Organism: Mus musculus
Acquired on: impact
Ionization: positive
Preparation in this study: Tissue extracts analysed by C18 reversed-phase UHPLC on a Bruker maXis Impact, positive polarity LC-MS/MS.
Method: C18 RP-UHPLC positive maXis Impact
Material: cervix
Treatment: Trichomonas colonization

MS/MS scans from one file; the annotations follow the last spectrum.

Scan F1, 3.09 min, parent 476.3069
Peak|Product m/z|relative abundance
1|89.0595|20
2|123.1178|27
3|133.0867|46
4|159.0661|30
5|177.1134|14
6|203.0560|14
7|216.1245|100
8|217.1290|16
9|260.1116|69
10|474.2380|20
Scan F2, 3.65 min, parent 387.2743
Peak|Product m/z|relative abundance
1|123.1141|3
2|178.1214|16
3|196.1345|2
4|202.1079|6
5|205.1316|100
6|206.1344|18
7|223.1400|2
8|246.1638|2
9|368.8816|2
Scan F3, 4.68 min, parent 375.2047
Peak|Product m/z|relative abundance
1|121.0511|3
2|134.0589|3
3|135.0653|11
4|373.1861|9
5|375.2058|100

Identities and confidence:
F1 (476.3069): Ion formula C20H46NO11+; adduct and structure open. Likely class: Organooxygen compounds. Confidence 0.93.
Peak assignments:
  216.1245: C10H18NO4+
  203.0560: C8H11O6+
  177.1134: C8H17O4+
  159.0661: C7H11O4+
  133.0867: C6H13O3+
  123.1178: C9H15+
  89.0595: C4H9O2+
F2 (387.2743): Ion formula C20H36N4NaO2+; adduct and structure open.
Peak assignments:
  205.1316: C10H18N2NaO+
  178.1214: C9H17NNaO+
F3 (375.2047): Ion formula C22H28N2NaO2+; adduct and structure open. This ion alone may not settle the call. Confidence 0.93.
Peak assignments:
  375.2058: C22H28N2NaO2+ (precursor)
  134.0589: C6H9NNaO+
